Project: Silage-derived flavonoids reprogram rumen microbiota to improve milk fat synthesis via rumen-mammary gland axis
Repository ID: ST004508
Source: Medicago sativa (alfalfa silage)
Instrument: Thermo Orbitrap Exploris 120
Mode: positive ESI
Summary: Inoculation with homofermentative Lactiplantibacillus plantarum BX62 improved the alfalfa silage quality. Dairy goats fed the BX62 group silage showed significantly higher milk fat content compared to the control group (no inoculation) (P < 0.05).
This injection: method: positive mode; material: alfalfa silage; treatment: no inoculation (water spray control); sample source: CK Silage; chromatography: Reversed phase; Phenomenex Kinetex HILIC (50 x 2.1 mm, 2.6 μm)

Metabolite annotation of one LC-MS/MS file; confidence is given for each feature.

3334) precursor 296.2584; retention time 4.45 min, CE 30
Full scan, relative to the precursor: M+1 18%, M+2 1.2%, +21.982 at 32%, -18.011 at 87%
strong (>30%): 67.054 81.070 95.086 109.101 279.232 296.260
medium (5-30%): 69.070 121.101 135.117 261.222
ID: Composition C18H34NO2+; not identified further.
Assigned peaks: 67.054 C5H7+; 69.070 C5H9+; 81.070 C6H9+; 95.086 C7H11+; 109.101 C8H13+; 121.101 C9H13+; 135.117 C10H15+; 261.222 C18H29O+ loss of H2O + NH3; 279.232 C18H31O2+ loss of NH3; 296.260 C18H34NO2+ (precursor)

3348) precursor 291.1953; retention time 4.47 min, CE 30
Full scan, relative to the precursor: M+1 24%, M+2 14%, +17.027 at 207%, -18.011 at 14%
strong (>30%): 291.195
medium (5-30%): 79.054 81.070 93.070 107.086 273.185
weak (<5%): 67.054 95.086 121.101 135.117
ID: Composition C18H27O3+; not identified further.
Assigned peaks: 67.054 C5H7+; 79.054 C6H7+; 81.070 C6H9+; 93.070 C7H9+; 95.086 C7H11+; 107.086 C8H11+; 121.101 C9H13+; 135.117 C10H15+; 273.185 C18H25O2+ loss of H2O; 291.195 C18H27O3+ (precursor)

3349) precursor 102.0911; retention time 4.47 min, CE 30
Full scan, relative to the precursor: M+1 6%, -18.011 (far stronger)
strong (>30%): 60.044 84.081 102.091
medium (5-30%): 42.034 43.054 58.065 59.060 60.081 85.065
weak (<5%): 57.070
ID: Composition C5H12NO+; not identified further. May be an in-source fragment.
Assigned peaks: 42.034 C2H4N+ loss of C3H8O; 43.054 C3H7+ loss of C2H5NO; 57.070 C4H9+ loss of CH3NO; 58.065 C3H8N+ loss of C2H4O; 60.044 C2H6NO+ loss of C3H6; 60.081 C3H10N+ loss of C2H2O; 84.081 C5H10N+ loss of H2O; 85.065 C5H9O+ loss of NH3; 102.091 C5H12NO+ (precursor)

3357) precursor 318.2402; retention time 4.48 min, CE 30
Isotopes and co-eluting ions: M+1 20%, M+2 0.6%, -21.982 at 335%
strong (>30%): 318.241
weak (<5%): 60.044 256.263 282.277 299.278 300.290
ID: Composition C18H33NNaO2+; not identified further. This ion alone may not settle the call.
Assigned peaks: 60.044 C2H6NO+; 318.241 C18H33NNaO2+ (precursor)

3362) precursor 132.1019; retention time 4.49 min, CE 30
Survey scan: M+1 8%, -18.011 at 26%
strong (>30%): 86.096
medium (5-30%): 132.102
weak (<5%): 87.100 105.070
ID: Composition C6H14NO2+; not identified further. Class: Carboxylic acids and derivatives.
Assigned peaks: 86.096 C5H12N+ loss of CH2O2; 132.102 C6H14NO2+ (precursor)

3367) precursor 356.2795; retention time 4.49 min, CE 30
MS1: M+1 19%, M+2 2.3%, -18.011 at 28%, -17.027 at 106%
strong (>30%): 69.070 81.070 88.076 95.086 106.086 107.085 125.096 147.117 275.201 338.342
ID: Composition C20H38NO4+; not identified further.
Assigned peaks: 69.070 C5H9+; 81.070 C6H9+; 95.086 C7H11+; 107.085 C8H11+; 125.096 C8H13O+; 147.117 C11H15+; 275.201 C18H27O2+ loss of C2H11NO2

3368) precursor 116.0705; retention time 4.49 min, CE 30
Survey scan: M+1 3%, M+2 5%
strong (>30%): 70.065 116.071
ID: C5H9NO2, seen as [M+H]+; assigned to Proline, O=C(O)C1CCCN1. Class: Carboxylic acids and derivatives.
Structure candidates for C5H9NO2 [M+H]+, most likely first: 92% Proline, O=C(O)C1CCCN1; 8% other
Assigned peaks: 70.065 C4H8N+ pyrrolinium (proline/pyrrolidine immonium); 116.071 C5H10NO2+ (precursor)

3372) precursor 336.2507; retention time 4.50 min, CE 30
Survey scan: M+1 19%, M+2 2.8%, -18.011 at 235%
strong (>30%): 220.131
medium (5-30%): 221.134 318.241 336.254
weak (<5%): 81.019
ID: Composition C18H35NNaO3+; not identified further. This ion alone may not settle the call.
Assigned peaks: 220.131 C11H19NNaO2+; 318.241 C18H33NNaO2+ loss of H2O; 336.254 C18H35NNaO3+ (precursor)

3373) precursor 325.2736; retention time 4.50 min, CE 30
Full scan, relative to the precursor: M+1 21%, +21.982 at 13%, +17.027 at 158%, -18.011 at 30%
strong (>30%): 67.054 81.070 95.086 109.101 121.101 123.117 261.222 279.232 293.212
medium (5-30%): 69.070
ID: Composition C20H37O3+; not identified further.
Assigned peaks: 67.054 C5H7+; 69.070 C5H9+; 81.070 C6H9+; 95.086 C7H11+; 109.101 C8H13+; 121.101 C9H13+; 123.117 C9H15+; 261.222 C18H29O+ loss of C2H8O2; 279.232 C18H31O2+ loss of C2H6O

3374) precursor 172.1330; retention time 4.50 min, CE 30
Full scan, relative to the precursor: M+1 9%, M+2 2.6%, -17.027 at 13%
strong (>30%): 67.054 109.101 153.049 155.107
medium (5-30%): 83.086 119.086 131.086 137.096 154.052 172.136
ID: Composition C9H18NO2+; not identified further.
Assigned peaks: 67.054 C5H7+; 83.086 C6H11+ loss of C3H7NO2; 109.101 C8H13+ loss of CH5NO2; 119.086 C9H11+ loss of 2 H2O + NH3; 137.096 C9H13O+ loss of H2O + NH3; 155.107 C9H15O2+ loss of NH3

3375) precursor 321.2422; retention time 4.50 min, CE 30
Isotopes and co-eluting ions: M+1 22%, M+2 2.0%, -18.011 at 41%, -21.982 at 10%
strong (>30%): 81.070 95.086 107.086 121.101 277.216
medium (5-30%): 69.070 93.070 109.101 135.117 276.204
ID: Composition C20H33O3+; not identified further.
Assigned peaks: 69.070 C5H9+; 81.070 C6H9+; 93.070 C7H9+; 95.086 C7H11+; 107.086 C8H11+; 109.101 C8H13+; 121.101 C9H13+; 135.117 C10H15+; 277.216 C18H29O2+ loss of C2H4O

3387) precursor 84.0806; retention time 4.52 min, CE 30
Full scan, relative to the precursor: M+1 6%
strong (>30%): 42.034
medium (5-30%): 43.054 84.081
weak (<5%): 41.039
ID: Composition C5H10N+; not identified further. Class: Organonitrogen compounds.
Assigned peaks: 42.034 C2H4N+ loss of C3H6; 43.054 C3H7+ loss of C2H3N; 84.081 C5H10N+ (precursor)

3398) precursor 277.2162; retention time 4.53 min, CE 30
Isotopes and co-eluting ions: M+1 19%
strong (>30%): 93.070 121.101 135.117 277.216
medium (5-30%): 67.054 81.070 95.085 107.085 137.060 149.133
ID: Composition C18H29O2+; not identified further. Co-elutes with 3375, which gives this ion as a fragment: possibly formed in the source.
Assigned peaks: 67.054 C5H7+; 81.070 C6H9+; 93.070 C7H9+; 95.085 C7H11+; 107.085 C8H11+; 121.101 C9H13+; 135.117 C10H15+; 137.060 C8H9O2+; 149.133 C11H17+; 277.216 C18H29O2+ (precursor)

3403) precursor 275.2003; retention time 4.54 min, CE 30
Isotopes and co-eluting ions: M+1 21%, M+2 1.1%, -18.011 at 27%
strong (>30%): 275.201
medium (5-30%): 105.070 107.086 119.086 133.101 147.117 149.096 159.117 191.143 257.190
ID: Composition C18H27O2+; not identified further. Class: Fatty Acyls.
Assigned peaks: 105.070 C8H9+; 107.086 C8H11+; 119.086 C9H11+; 133.101 C10H13+; 147.117 C11H15+; 149.096 C10H13O+; 159.117 C12H15+; 191.143 C13H19O+ loss of C5H8O; 257.190 C18H25O+ loss of H2O; 275.201 C18H27O2+ (precursor)

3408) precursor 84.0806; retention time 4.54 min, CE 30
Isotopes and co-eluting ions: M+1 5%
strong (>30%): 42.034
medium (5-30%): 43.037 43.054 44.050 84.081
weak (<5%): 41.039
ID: Composition C5H10N+; not identified further. Class: Organonitrogen compounds.
Assigned peaks: 42.034 C2H4N+ loss of C3H6; 43.054 C3H7+ loss of C2H3N; 44.050 C2H6N+ loss of C3H4; 84.081 C5H10N+ (precursor)

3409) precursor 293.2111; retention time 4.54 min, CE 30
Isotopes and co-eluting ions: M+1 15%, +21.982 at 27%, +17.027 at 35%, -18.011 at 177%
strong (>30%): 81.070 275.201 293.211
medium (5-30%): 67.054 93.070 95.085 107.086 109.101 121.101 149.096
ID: Composition C18H29O3+; not identified further. Class: Fatty Acyls.
Assigned peaks: 67.054 C5H7+; 81.070 C6H9+; 93.070 C7H9+; 95.085 C7H11+; 107.086 C8H11+; 109.101 C8H13+; 121.101 C9H13+; 149.096 C10H13O+; 275.201 C18H27O2+ loss of H2O; 293.211 C18H29O3+ (precursor)

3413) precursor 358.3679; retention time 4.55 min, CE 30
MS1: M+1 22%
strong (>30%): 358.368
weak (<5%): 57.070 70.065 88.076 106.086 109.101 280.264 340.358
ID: Composition C22H48NO2+; not identified further.
Assigned peaks: 57.070 C4H9+; 109.101 C8H13+; 340.358 C22H46NO+ loss of H2O; 358.368 C22H48NO2+ (precursor)

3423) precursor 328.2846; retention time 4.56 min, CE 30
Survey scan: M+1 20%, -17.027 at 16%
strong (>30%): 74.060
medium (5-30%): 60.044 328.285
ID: Level 3: related to the [M+H]+ ion of 3-hydroxyhexadecanoyl serine, CCCCCCCCCCCCCC(O)CC(=O)NC(CO)C(=O)O, with -O2 (-31.9898 Da). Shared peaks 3, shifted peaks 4. Formula C19H37NO3, [M+H]+. Probably two oxygens fewer; the site is not known. The scaffold is a hypothesis.
Assigned peaks: 60.044 C2H6NO+; 74.060 C3H8NO+; 328.285 C19H38NO3+ (precursor)

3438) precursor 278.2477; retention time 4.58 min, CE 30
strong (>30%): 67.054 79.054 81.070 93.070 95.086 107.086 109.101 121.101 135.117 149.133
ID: Composition C18H32NO+; not identified further.
Assigned peaks: 67.054 C5H7+; 79.054 C6H7+; 81.070 C6H9+; 93.070 C7H9+; 95.086 C7H11+; 107.086 C8H11+; 109.101 C8H13+; 121.101 C9H13+; 135.117 C10H15+; 149.133 C11H17+

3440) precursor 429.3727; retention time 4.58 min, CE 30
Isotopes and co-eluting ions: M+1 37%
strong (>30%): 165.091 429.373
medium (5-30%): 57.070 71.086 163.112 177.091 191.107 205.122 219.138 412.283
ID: Composition C29H49O2+; not identified further. Class: Prenol lipids.
Assigned peaks: 57.070 C4H9+; 71.086 C5H11+; 163.112 C11H15O+; 165.091 C10H13O2+; 177.091 C11H13O2+; 191.107 C12H15O2+; 205.122 C13H17O2+; 219.138 C14H19O2+; 429.373 C29H49O2+ (precursor)
